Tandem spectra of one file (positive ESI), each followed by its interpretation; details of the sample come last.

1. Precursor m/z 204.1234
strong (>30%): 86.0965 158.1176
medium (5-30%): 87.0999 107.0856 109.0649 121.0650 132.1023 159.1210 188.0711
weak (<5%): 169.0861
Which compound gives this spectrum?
Composition C9H18NO4+; not identified further. Likely class: Carboxylic acids and derivatives. Eluted at 2.6 min.
Peak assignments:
m/z 86.0965 C5H12N+ (C4H6O4 lost)
m/z 107.0856 C8H11+ (CH7NO4 lost)
m/z 109.0649 C7H9O+ (C2H9NO3 lost)
m/z 121.0650 C8H9O+ (CH9NO3 lost)
m/z 132.1023 C6H14NO2+ (C3H4O2 lost)
m/z 158.1176 C8H16NO2+ (CH2O2 lost)
m/z 169.0861 C9H13O3+ (H2O + NH3 lost)

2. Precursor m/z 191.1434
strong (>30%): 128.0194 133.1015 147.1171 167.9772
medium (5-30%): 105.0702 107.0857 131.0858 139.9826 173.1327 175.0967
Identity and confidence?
Composition C13H19O+; not identified further. Eluted at 2.6 min.
Peak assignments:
m/z 105.0702 C8H9+ (C5H10O lost)
m/z 107.0857 C8H11+ (C5H8O lost)
m/z 131.0858 C10H11+ (C3H8O lost)
m/z 133.1015 C10H13+ (C3H6O lost)
m/z 147.1171 C11H15+ (C2H4O lost)
m/z 173.1327 C13H17+ (H2O lost)

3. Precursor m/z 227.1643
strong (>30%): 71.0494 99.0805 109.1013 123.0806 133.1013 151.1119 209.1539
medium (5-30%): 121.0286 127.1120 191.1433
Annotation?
Ion C13H23O3+, likely [M+H]+ of C13H22O3; structure open. Eluted at 2.7 min.
Peak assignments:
m/z 71.0494 C4H7O+ (C9H16O2 lost)
m/z 99.0805 C6H11O+ (C7H12O2 lost)
m/z 109.1013 C8H13+ (C5H10O3 lost)
m/z 123.0806 C8H11O+ (C5H12O2 lost)
m/z 127.1120 C8H15O+ (C5H8O2 lost)
m/z 133.1013 C10H13+ (C3H10O3 lost)
m/z 151.1119 C10H15O+ (C3H8O2 lost)
m/z 191.1433 C13H19O+ (2 H2O lost)
m/z 209.1539 C13H21O2+ (H2O lost)

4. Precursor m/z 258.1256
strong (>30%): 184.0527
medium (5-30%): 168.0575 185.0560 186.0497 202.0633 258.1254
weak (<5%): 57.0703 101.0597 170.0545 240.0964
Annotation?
Ion C13H21ClNO2+, likely [M+H]+ of C13H20ClNO2; structure open. Eluted at 2.7 min.
Peak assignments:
m/z 168.0575 C9H11ClN+ (C4H10O2 lost)
m/z 184.0527 C9H11ClNO+ (C4H10O lost)
m/z 202.0633 C9H13ClNO2+ (C4H8 lost)
m/z 258.1254 C13H21ClNO2+ precursor
Candidates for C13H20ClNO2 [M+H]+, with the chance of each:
CC(NC(C)(C)C)C(O)c1ccc(O)c(Cl)c1 0.45
something else 0.55

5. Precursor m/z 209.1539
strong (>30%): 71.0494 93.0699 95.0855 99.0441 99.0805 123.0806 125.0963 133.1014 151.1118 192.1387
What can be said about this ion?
Precursor ion composition C13H21O2+; no structure assigned. Co-elutes with scan 3, which gives this ion as a fragment: possibly formed in the source. Eluted at 2.7 min.
Peak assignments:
m/z 71.0494 C4H7O+ (C9H14O lost)
m/z 93.0699 C7H9+ (C6H12O2 lost)
m/z 95.0855 C7H11+ (C6H10O2 lost)
m/z 99.0441 C5H7O2+ (C8H14 lost)
m/z 99.0805 C6H11O+ (C7H10O lost)
m/z 123.0806 C8H11O+ (C5H10O lost)
m/z 125.0963 C8H13O+ (C5H8O lost)
m/z 133.1014 C10H13+ (C3H8O2 lost)
m/z 151.1118 C10H15O+ (C3H6O lost)

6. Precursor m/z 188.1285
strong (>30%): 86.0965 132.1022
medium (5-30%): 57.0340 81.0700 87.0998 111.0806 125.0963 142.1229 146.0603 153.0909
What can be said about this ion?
Ion C9H18NO3+, likely [M+H]+ of C9H17NO3; structure open. Likely class: Carboxylic acids and derivatives. Eluted at 2.9 min.
Peak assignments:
m/z 57.0340 C3H5O+ (C6H13NO2 lost)
m/z 81.0700 C6H9+ (C3H9NO3 lost)
m/z 86.0965 C5H12N+ (C4H6O3 lost)
m/z 111.0806 C7H11O+ (C2H7NO2 lost)
m/z 125.0963 C8H13O+ (CH5NO2 lost)
m/z 132.1022 C6H14NO2+ (C3H4O lost)
m/z 142.1229 C8H16NO+ (CH2O2 lost)
m/z 153.0909 C9H13O2+ (H2O + NH3 lost)
Candidates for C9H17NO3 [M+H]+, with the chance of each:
4-methyl-2-(propanoylamino)pentanoic acid, CCC(=O)NC(CC(C)C)C(=O)O 0.20
something else 0.80

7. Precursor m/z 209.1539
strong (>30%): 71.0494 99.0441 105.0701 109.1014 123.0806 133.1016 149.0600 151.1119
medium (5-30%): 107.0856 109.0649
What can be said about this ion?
Composition C13H21O2+; not identified further. Eluted at 2.9 min.
Peak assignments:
m/z 71.0494 C4H7O+ (C9H14O lost)
m/z 99.0441 C5H7O2+ (C8H14 lost)
m/z 105.0701 C8H9+ (C5H12O2 lost)
m/z 107.0856 C8H11+ (C5H10O2 lost)
m/z 109.0649 C7H9O+ (C6H12O lost)
m/z 109.1014 C8H13+ (C5H8O2 lost)
m/z 123.0806 C8H11O+ (C5H10O lost)
m/z 133.1016 C10H13+ (C3H8O2 lost)
m/z 151.1119 C10H15O+ (C3H6O lost)

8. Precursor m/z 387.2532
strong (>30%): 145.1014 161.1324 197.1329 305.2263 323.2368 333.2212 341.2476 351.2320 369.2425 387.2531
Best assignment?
Composition C24H35O4+; not identified further. Likely class: Steroids and steroid derivatives. Eluted at 3.7 min.
Peak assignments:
m/z 145.1014 C11H13+
m/z 161.1324 C12H17+
m/z 197.1329 C15H17+ (C9H18O4 lost)
m/z 305.2263 C23H29+ (CH6O4 lost)
m/z 323.2368 C23H31O+ (CH2O2 + H2O lost)
m/z 333.2212 C24H29O+ (3 H2O lost)
m/z 341.2476 C23H33O2+ (CH2O2 lost)
m/z 351.2320 C24H31O2+ (2 H2O lost)
m/z 369.2425 C24H33O3+ (H2O lost)
m/z 387.2531 C24H35O4+ precursor

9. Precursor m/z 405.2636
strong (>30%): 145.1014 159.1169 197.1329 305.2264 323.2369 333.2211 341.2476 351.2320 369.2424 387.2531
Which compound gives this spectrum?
Tentative: 3a-7,12-diketo-cholanic-acid (C24H36O5, [M+H]+), C1CC2C3C(=O)CC4CC(O)CCC4(C)C3CC(=O)C2(C)C1C(C)CCC(=O)O, or a close isomer. Compound class: Steroids and steroid derivatives. Eluted at 3.7 min.
Peak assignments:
m/z 145.1014 C11H13+
m/z 159.1169 C12H15+
m/z 197.1329 C15H17+
m/z 305.2264 C23H29+ (CH8O5 lost)
m/z 323.2369 C23H31O+ (CH6O4 lost)
m/z 333.2211 C24H29O+ (H8O4 lost)
m/z 341.2476 C23H33O2+ (CH2O2 + H2O lost)
m/z 351.2320 C24H31O2+ (3 H2O lost)
m/z 369.2424 C24H33O3+ (2 H2O lost)
m/z 387.2531 C24H35O4+ (H2O lost)

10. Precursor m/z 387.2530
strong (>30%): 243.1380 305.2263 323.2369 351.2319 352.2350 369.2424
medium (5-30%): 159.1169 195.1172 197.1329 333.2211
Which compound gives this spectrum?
Composition C24H35O4+; not identified further. Likely class: Steroids and steroid derivatives. May be an in-source fragment. Eluted at 3.9 min.
Peak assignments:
m/z 159.1169 C12H15+
m/z 195.1172 C15H15+ (C9H20O4 lost)
m/z 197.1329 C15H17+ (C9H18O4 lost)
m/z 243.1380 C16H19O2+ (C8H16O2 lost)
m/z 305.2263 C23H29+ (CH6O4 lost)
m/z 323.2369 C23H31O+ (CH2O2 + H2O lost)
m/z 333.2211 C24H29O+ (3 H2O lost)
m/z 351.2319 C24H31O2+ (2 H2O lost)
m/z 369.2424 C24H33O3+ (H2O lost)

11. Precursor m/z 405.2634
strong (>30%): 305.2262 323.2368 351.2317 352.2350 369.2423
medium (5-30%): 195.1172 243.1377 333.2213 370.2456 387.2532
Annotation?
[M+H]+, C24H36O5, CC(CCC(=O)O)C1CCC2C3C(=O)CC4CC(O)CCC4(C)C3CC(=O)C12C, 3a-7,12-diketo-cholanic-acid [level 2]. (Lipids and lipid-like molecules / Steroids and steroid derivatives). Eluted at 3.9 min.
Peak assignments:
m/z 195.1172 C15H15+
m/z 243.1377 C16H19O2+ (C8H18O3 lost)
m/z 305.2262 C23H29+ (CH8O5 lost)
m/z 323.2368 C23H31O+ (CH6O4 lost)
m/z 333.2213 C24H29O+ (H8O4 lost)
m/z 351.2317 C24H31O2+ (3 H2O lost)
m/z 369.2423 C24H33O3+ (2 H2O lost)
m/z 387.2532 C24H35O4+ (H2O lost)

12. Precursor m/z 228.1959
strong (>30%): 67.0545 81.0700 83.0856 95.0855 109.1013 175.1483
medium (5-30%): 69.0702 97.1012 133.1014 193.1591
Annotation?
Composition C13H26NO2+; not identified further. Likely class: Fatty Acyls. Eluted at 4.0 min.
Peak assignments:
m/z 67.0545 C5H7+ (C8H19NO2 lost)
m/z 69.0702 C5H9+ (C8H17NO2 lost)
m/z 81.0700 C6H9+ (C7H17NO2 lost)
m/z 83.0856 C6H11+ (C7H15NO2 lost)
m/z 95.0855 C7H11+ (C6H15NO2 lost)
m/z 97.1012 C7H13+ (C6H13NO2 lost)
m/z 109.1013 C8H13+ (C5H13NO2 lost)
m/z 133.1014 C10H13+ (C3H13NO2 lost)
m/z 175.1483 C13H19+ (2 H2O + NH3 lost)
m/z 193.1591 C13H21O+ (H2O + NH3 lost)

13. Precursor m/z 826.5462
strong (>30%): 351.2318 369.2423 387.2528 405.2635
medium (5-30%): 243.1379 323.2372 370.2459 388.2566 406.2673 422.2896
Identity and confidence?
Composition C48H76NO10+; not identified further. Likely class: Steroids and steroid derivatives. Another ion of the same compound would help confirm this. Eluted at 4.1 min.
Peak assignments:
m/z 243.1379 C16H19O2+
m/z 323.2372 C23H31O+
m/z 351.2318 C24H31O2+
m/z 369.2423 C24H33O3+
m/z 387.2528 C24H35O4+
m/z 405.2635 C24H37O5+
m/z 422.2896 C24H40NO5+

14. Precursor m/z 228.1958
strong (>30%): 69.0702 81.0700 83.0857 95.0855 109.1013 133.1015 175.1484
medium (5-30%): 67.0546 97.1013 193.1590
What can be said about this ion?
Composition C13H26NO2+; not identified further. Likely class: Fatty Acyls. Eluted at 4.4 min.
Peak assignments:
m/z 67.0546 C5H7+ (C8H19NO2 lost)
m/z 69.0702 C5H9+ (C8H17NO2 lost)
m/z 81.0700 C6H9+ (C7H17NO2 lost)
m/z 83.0857 C6H11+ (C7H15NO2 lost)
m/z 95.0855 C7H11+ (C6H15NO2 lost)
m/z 97.1013 C7H13+ (C6H13NO2 lost)
m/z 109.1013 C8H13+ (C5H13NO2 lost)
m/z 133.1015 C10H13+ (C3H13NO2 lost)
m/z 175.1484 C13H19+ (2 H2O + NH3 lost)
m/z 193.1590 C13H21O+ (H2O + NH3 lost)

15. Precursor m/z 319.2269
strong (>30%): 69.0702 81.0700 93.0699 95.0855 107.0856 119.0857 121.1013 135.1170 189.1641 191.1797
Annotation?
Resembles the [M+H-H2O]+ spectrum of FA 18:3;O (m/z 277.2162); the precursor differs by +C2H2O. (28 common, 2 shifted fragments) Ion formula C20H31O3+. The scaffold is a hypothesis. Eluted at 4.5 min.
Peak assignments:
m/z 69.0702 C5H9+
m/z 81.0700 C6H9+
m/z 93.0699 C7H9+
m/z 95.0855 C7H11+
m/z 107.0856 C8H11+
m/z 119.0857 C9H11+
m/z 121.1013 C9H13+ (C11H18O3 lost)
m/z 135.1170 C10H15+ (C10H16O3 lost)

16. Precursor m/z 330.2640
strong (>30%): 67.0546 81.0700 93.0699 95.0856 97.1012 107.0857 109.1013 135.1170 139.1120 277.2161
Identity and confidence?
Composition C18H36NO4+; not identified further. Eluted at 4.8 min.
Peak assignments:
m/z 67.0546 C5H7+
m/z 81.0700 C6H9+
m/z 93.0699 C7H9+
m/z 95.0856 C7H11+
m/z 97.1012 C7H13+
m/z 107.0857 C8H11+
m/z 109.1013 C8H13+
m/z 135.1170 C10H15+ (C8H21NO4 lost)
m/z 139.1120 C9H15O+ (C9H21NO3 lost)
m/z 277.2161 C18H29O2+ (2 H2O + NH3 lost)

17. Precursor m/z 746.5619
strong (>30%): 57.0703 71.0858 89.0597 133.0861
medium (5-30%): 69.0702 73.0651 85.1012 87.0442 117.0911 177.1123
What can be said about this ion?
Ion C37H80NO13+, likely [M+NH4]+ of C37H76O13; structure open. Likely class: Organooxygen compounds. Eluted at 5.8 min.
Peak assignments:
m/z 57.0703 C4H9+
m/z 69.0702 C5H9+
m/z 71.0858 C5H11+
m/z 73.0651 C4H9O+
m/z 85.1012 C6H13+
m/z 87.0442 C4H7O2+
m/z 89.0597 C4H9O2+
m/z 117.0911 C6H13O2+
m/z 133.0861 C6H13O3+
m/z 177.1123 C8H17O4+
Candidates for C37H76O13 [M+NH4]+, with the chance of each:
CCCCCCCCCCCCCOCCOCCOCCOCCOCCOCCOCCOCCOCCOCCOCCOCCO 0.30
CC(C)CCCCCCCCCCOCCOCCOCCOCCOCCOCCOCCOCCOCCOCCOCCOCCO 0.06
something else 0.64

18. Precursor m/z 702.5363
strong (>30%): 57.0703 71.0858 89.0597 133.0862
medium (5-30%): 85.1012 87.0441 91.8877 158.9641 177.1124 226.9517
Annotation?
Ion C35H76NO12+, likely [M+NH4]+ of C35H72O12; structure open. Likely class: Organooxygen compounds. Eluted at 5.9 min.
Peak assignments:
m/z 57.0703 C4H9+
m/z 71.0858 C5H11+
m/z 85.1012 C6H13+
m/z 87.0441 C4H7O2+
m/z 89.0597 C4H9O2+
m/z 133.0862 C6H13O3+
m/z 177.1124 C8H17O4+
Candidates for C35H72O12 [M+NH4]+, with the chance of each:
CCCCCCCCCCCCCOCCOCCOCCOCCOCCOCCOCCOCCOCCOCCOCCO 0.30
CC(C)CCCCCCCCCCOCCOCCOCCOCCOCCOCCOCCOCCOCCOCCOCCO 0.08
something else 0.62

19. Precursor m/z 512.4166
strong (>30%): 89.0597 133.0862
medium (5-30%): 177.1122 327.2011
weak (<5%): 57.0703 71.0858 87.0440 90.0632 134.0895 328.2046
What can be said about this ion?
Ion C26H58NO8+, likely [M+NH4]+ of C26H54O8; structure open. Likely class: Organooxygen compounds. Eluted at 5.9 min.
Peak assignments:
m/z 57.0703 C4H9+
m/z 87.0440 C4H7O2+
m/z 89.0597 C4H9O2+
m/z 133.0862 C6H13O3+
m/z 177.1122 C8H17O4+
m/z 327.2011 C14H31O8+ (C12H27N lost)
Candidates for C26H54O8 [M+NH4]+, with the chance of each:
Dodecylheptaglycol, CCCCCCCCCCCCOCCOCCOCCOCCOCCOCCOCCO 0.30
CCCCCCCCCCC(C)OCCOCCOCCOCCOCCOCCOCCO (in silico) 0.05
something else 0.65

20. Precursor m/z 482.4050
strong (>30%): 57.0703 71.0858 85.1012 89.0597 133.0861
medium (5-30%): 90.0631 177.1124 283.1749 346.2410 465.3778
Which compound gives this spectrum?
Ion C25H56NO7+, likely [M+NH4]+ of C25H52O7; structure open. Likely class: Organooxygen compounds. Eluted at 6.0 min.
Peak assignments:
m/z 57.0703 C4H9+
m/z 71.0858 C5H11+
m/z 85.1012 C6H13+
m/z 283.1749 C12H27O7+ (C13H29N lost)
m/z 465.3778 C25H53O7+ (NH3 lost)
Candidates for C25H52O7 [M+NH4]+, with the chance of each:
CCCCCCCCCCCCCOCCOCCOCCOCCOCCOCCO 0.30
CC(C)CCCCCCCCCCOCCOCCOCCOCCOCCOCCO 0.11
something else 0.59

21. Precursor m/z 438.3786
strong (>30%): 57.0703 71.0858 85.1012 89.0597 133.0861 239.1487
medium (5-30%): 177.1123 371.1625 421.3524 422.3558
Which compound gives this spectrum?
Ion C23H52NO6+, likely [M+NH4]+ of C23H48O6; structure open. Likely class: Organooxygen compounds. Eluted at 6.0 min.
Peak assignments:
m/z 57.0703 C4H9+
m/z 71.0858 C5H11+
m/z 85.1012 C6H13+
m/z 239.1487 C10H23O6+ (C13H29N lost)
m/z 421.3524 C23H49O6+ (NH3 lost)
Candidates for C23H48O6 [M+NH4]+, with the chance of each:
2-[2-[2-[2-(2-tridecoxyethoxy)ethoxy]ethoxy]ethoxy]ethanol, CCCCCCCCCCCCCOCCOCCOCCOCCOCCO 0.30
something else 0.70

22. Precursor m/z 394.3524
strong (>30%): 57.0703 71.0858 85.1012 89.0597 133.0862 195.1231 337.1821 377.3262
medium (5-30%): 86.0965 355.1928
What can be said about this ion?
Ion C21H48NO5+, likely [M+NH4]+ of C21H44O5; structure open. Likely class: Organooxygen compounds. Eluted at 6.0 min.
Peak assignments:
m/z 57.0703 C4H9+
m/z 71.0858 C5H11+
m/z 85.1012 C6H13+
m/z 195.1231 C8H19O5+ (C13H29N lost)
m/z 377.3262 C21H45O5+ (NH3 lost)
Candidates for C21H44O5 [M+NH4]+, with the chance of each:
2-[2-[2-(2-tridecoxyethoxy)ethoxy]ethoxy]ethanol, CCCCCCCCCCCCCOCCOCCOCCOCCO 0.30
2-[2-[2-[2-(11-methyldodecoxy)ethoxy]ethoxy]ethoxy]ethanol, CC(C)CCCCCCCCCCOCCOCCOCCOCCO 0.05
something else 0.65

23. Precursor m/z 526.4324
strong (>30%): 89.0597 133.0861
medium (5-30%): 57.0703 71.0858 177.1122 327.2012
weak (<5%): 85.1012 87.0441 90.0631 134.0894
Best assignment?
Ion C27H60NO8+, likely [M+NH4]+ of C27H56O8; structure open. Likely class: Organooxygen compounds. Eluted at 6.3 min.
Peak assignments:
m/z 57.0703 C4H9+
m/z 71.0858 C5H11+
m/z 85.1012 C6H13+
m/z 327.2012 C14H31O8+ (C13H29N lost)
Candidates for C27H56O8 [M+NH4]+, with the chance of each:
CCCCCCCCCCCCCOCCOCCOCCOCCOCCOCCOCCO 0.19
CCCCCCCCCCCC(C)OCCOCCOCCOCCOCCOCCOCCO (in silico) 0.10
something else 0.71

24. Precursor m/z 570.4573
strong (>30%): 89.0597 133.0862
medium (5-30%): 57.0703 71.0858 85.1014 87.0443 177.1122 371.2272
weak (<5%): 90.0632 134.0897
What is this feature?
Ion C29H64NO9+, likely [M+NH4]+ of C29H60O9; structure open. Likely class: Organooxygen compounds. Eluted at 6.3 min.
Peak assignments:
m/z 57.0703 C4H9+
m/z 71.0858 C5H11+
m/z 85.1014 C6H13+
m/z 87.0443 C4H7O2+
m/z 89.0597 C4H9O2+
m/z 133.0862 C6H13O3+
m/z 177.1122 C8H17O4+
m/z 371.2272 C16H35O9+ (C13H29N lost)
Candidates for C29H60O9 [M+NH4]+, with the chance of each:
CCCCCCCCCCCC(C)OCCOCCOCCOCCOCCOCCOCCOCCO 0.26
CCCCCCCCCCCCCOCCOCCOCCOCCOCCOCCOCCOCCO 0.14
CCCCCCCCCCC(CC)OCCOCCOCCOCCOCCOCCOCCOCCO (in silico) 0.04
CCCCCCC(CCCCCC)OCCOCCOCCOCCOCCOCCOCCOCCO (in silico) 0.03
something else 0.53

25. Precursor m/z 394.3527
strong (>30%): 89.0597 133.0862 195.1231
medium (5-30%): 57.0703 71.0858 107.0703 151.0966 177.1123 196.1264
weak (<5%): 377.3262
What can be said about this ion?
Ion C21H48NO5+, likely [M+NH4]+ of C21H44O5; structure open. Likely class: Organooxygen compounds. Eluted at 6.4 min.
Peak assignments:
m/z 57.0703 C4H9+
m/z 71.0858 C5H11+
m/z 107.0703 C4H11O3+
m/z 151.0966 C6H15O4+
m/z 195.1231 C8H19O5+ (C13H29N lost)
m/z 377.3262 C21H45O5+ (NH3 lost)
Candidates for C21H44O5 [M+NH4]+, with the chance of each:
2-[2-[2-(2-tridecoxyethoxy)ethoxy]ethoxy]ethanol, CCCCCCCCCCCCCOCCOCCOCCOCCO 0.13
2-[2-[2-(2-tridecan-7-yloxyethoxy)ethoxy]ethoxy]ethanol, CCCCCCC(CCCCCC)OCCOCCOCCOCCO 0.06
CCCCCCCCCCCC(C)OCCOCCOCCOCCO (in silico) 0.04
something else 0.77

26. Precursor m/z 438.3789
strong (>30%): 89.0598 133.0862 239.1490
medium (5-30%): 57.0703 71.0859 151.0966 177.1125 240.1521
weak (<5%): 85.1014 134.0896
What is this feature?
Ion C23H52NO6+, likely [M+NH4]+ of C23H48O6; structure open. Likely class: Organooxygen compounds. Eluted at 6.4 min.
Peak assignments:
m/z 57.0703 C4H9+
m/z 71.0859 C5H11+
m/z 85.1014 C6H13+
m/z 151.0966 C6H15O4+
m/z 239.1490 C10H23O6+ (C13H29N lost)
Candidates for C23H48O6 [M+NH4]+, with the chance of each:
2-[2-[2-[2-(2-tridecoxyethoxy)ethoxy]ethoxy]ethoxy]ethanol, CCCCCCCCCCCCCOCCOCCOCCOCCOCCO 0.13
CCCCCCCCCCCC(C)OCCOCCOCCOCCOCCO (in silico) 0.08
CCCCCCCC(CCCCC)OCCOCCOCCOCCOCCO 0.03
something else 0.76

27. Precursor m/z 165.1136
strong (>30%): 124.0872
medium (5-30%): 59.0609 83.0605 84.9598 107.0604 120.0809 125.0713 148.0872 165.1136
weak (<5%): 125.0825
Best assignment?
Composition C8H13N4+; not identified further. Eluted at 6.6 min.
Peak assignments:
m/z 59.0609 C2H7N2+ (C6H6N2 lost)
m/z 83.0605 C4H7N2+ (C4H6N2 lost)
m/z 107.0604 C6H7N2+ (C2H6N2 lost)
m/z 124.0872 C6H10N3+ (C2H3N lost)
m/z 125.0825 C5H9N4+ (C3H4 lost)
m/z 148.0872 C8H10N3+ (NH3 lost)
m/z 165.1136 C8H13N4+ precursor

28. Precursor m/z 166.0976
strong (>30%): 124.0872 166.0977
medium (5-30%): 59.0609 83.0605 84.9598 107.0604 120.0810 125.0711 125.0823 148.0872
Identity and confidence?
Ion C8H12N3O+, likely [M+H]+ of C8H11N3O; structure open. Eluted at 6.7 min.
Peak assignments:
m/z 59.0609 C2H7N2+ (C6H5NO lost)
m/z 83.0605 C4H7N2+ (C4H5NO lost)
m/z 107.0604 C6H7N2+ (C2H5NO lost)
m/z 124.0872 C6H10N3+ (C2H2O lost)
m/z 125.0711 C6H9N2O+ (C2H3N lost)
m/z 148.0872 C8H10N3+ (H2O lost)
m/z 166.0977 C8H12N3O+ precursor
Candidates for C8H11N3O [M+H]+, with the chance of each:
N-(2,5-dimethylpyrimidin-4-yl)acetamide, CC(=O)Nc1nc(C)ncc1C (in silico) 0.09
CC(=O)Nc1cnc(C)nc1C (in silico) 0.04
CC(=O)Nc1nc(C)cnc1C (in silico) 0.04
something else 0.83

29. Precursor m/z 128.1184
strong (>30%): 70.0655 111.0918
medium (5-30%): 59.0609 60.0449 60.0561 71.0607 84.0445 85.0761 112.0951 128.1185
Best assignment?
Composition C6H14N3+; not identified further. Eluted at 6.8 min.
Peak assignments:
m/z 59.0609 C2H7N2+ (C4H7N lost)
m/z 70.0655 C4H8N+ (C2H6N2 lost)
m/z 71.0607 C3H7N2+ (C3H7N lost)
m/z 85.0761 C4H9N2+ (C2H5N lost)
m/z 111.0918 C6H11N2+ (NH3 lost)
m/z 128.1185 C6H14N3+ precursor
Candidates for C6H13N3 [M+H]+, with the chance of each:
2-(2-methyl-4,5-dihydroimidazol-1-yl)ethanamine, CC1=NCCN1CCN 0.10
something else 0.90

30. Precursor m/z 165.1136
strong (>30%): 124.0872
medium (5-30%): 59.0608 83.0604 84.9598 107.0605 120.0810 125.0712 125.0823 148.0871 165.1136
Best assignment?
Composition C8H13N4+; not identified further. Eluted at 6.8 min.
Peak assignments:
m/z 59.0608 C2H7N2+ (C6H6N2 lost)
m/z 83.0604 C4H7N2+ (C4H6N2 lost)
m/z 107.0605 C6H7N2+ (C2H6N2 lost)
m/z 124.0872 C6H10N3+ (C2H3N lost)
m/z 125.0823 C5H9N4+ (C3H4 lost)
m/z 148.0871 C8H10N3+ (NH3 lost)
m/z 165.1136 C8H13N4+ precursor

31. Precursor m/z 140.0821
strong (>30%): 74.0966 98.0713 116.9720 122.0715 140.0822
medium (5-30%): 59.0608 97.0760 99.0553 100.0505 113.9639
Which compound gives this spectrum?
Ion C6H10N3O+, likely [M+H]+ of C6H9N3O; structure open. Eluted at 6.9 min.
Peak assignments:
m/z 59.0608 C2H7N2+ (C4H3NO lost)
m/z 97.0760 C5H9N2+ (HNCO lost)
m/z 98.0713 C4H8N3+ (C2H2O lost)
m/z 99.0553 C4H7N2O+ (C2H3N lost)
m/z 100.0505 C3H6N3O+ (C3H4 lost)
m/z 122.0715 C6H8N3+ (H2O lost)
m/z 140.0822 C6H10N3O+ precursor

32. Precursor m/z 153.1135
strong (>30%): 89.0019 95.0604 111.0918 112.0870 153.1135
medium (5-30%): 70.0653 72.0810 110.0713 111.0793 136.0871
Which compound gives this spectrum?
Composition C7H13N4+; not identified further. Eluted at 6.9 min.
Peak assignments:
m/z 70.0653 C4H8N+ (C3H5N3 lost)
m/z 72.0810 C4H10N+ (C3H3N3 lost)
m/z 95.0604 C5H7N2+ (C2H6N2 lost)
m/z 110.0713 C5H8N3+ (C2H5N lost)
m/z 111.0918 C6H11N2+ (CH2N2 lost)
m/z 112.0870 C5H10N3+ (C2H3N lost)
m/z 136.0871 C7H10N3+ (NH3 lost)
m/z 153.1135 C7H13N4+ precursor

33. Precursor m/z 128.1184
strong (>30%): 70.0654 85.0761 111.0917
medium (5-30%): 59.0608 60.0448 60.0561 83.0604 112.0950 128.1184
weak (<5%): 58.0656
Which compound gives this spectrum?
Composition C6H14N3+; not identified further. Eluted at 6.9 min.
Peak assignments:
m/z 58.0656 C3H8N+ (C3H6N2 lost)
m/z 59.0608 C2H7N2+ (C4H7N lost)
m/z 70.0654 C4H8N+ (C2H6N2 lost)
m/z 83.0604 C4H7N2+ (C2H7N lost)
m/z 85.0761 C4H9N2+ (C2H5N lost)
m/z 111.0917 C6H11N2+ (NH3 lost)
m/z 128.1184 C6H14N3+ precursor
Candidates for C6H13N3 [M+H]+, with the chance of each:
2-(2-methyl-4,5-dihydroimidazol-1-yl)ethanamine, CC1=NCCN1CCN 0.10
something else 0.90

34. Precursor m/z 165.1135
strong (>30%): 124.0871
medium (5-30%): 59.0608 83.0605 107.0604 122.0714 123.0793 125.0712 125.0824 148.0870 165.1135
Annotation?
Composition C8H13N4+; not identified further. Eluted at 7.0 min.
Peak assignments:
m/z 59.0608 C2H7N2+ (C6H6N2 lost)
m/z 83.0605 C4H7N2+ (C4H6N2 lost)
m/z 107.0604 C6H7N2+ (C2H6N2 lost)
m/z 122.0714 C6H8N3+ (C2H5N lost)
m/z 124.0871 C6H10N3+ (C2H3N lost)
m/z 125.0824 C5H9N4+ (C3H4 lost)
m/z 148.0870 C8H10N3+ (NH3 lost)
m/z 165.1135 C8H13N4+ precursor

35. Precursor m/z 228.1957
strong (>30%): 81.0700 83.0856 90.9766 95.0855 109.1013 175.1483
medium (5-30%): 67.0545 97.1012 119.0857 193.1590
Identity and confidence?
Composition C13H26NO2+; not identified further. Likely class: Fatty Acyls. Eluted at 7.0 min.
Peak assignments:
m/z 67.0545 C5H7+ (C8H19NO2 lost)
m/z 81.0700 C6H9+ (C7H17NO2 lost)
m/z 83.0856 C6H11+ (C7H15NO2 lost)
m/z 95.0855 C7H11+ (C6H15NO2 lost)
m/z 97.1012 C7H13+ (C6H13NO2 lost)
m/z 109.1013 C8H13+ (C5H13NO2 lost)
m/z 119.0857 C9H11+ (C4H15NO2 lost)
m/z 175.1483 C13H19+ (2 H2O + NH3 lost)
m/z 193.1590 C13H21O+ (H2O + NH3 lost)

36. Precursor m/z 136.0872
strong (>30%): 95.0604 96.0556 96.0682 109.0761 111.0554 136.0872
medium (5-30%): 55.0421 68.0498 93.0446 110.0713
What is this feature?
Composition C7H10N3+; not identified further. Eluted at 7.0 min.
Peak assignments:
m/z 68.0498 C4H6N+ (C3H4N2 lost)
m/z 93.0446 C5H5N2+ (C2H5N lost)
m/z 95.0604 C5H7N2+ (C2H3N lost)
m/z 96.0556 C4H6N3+ (C3H4 lost)
m/z 109.0761 C6H9N2+ (HCN lost)
m/z 110.0713 C5H8N3+ (C2H2 lost)
m/z 136.0872 C7H10N3+ precursor

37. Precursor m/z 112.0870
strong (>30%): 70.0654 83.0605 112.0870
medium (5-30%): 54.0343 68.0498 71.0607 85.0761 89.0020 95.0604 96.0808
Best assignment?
Composition C5H10N3+; not identified further. Eluted at 7.1 min.
Peak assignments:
m/z 54.0343 C3H4N+ (C2H6N2 lost)
m/z 68.0498 C4H6N+ (CH4N2 lost)
m/z 70.0654 C4H8N+ (CH2N2 lost)
m/z 71.0607 C3H7N2+ (C2H3N lost)
m/z 83.0605 C4H7N2+ (CH3N lost)
m/z 85.0761 C4H9N2+ (HCN lost)
m/z 95.0604 C5H7N2+ (NH3 lost)
m/z 112.0870 C5H10N3+ precursor

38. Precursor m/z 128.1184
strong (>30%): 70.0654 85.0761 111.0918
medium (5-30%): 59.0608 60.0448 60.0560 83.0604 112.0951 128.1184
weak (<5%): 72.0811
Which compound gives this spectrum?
Composition C6H14N3+; not identified further. Eluted at 7.1 min.
Peak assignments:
m/z 59.0608 C2H7N2+ (C4H7N lost)
m/z 70.0654 C4H8N+ (C2H6N2 lost)
m/z 83.0604 C4H7N2+ (C2H7N lost)
m/z 85.0761 C4H9N2+ (C2H5N lost)
m/z 111.0918 C6H11N2+ (NH3 lost)
m/z 128.1184 C6H14N3+ precursor
Candidates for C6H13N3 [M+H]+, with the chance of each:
2-(2-methyl-4,5-dihydroimidazol-1-yl)ethanamine, CC1=NCCN1CCN 0.10
something else 0.90

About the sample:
Sample origin: Homo sapiens
Acquired on: Q Exactive
Preparation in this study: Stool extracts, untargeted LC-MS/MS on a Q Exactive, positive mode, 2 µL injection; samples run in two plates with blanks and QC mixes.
Clinical group: schizophrenia
Material: stool
Method: positive mode, Q Exactive
Title: Schizophrenia and aging study
Repository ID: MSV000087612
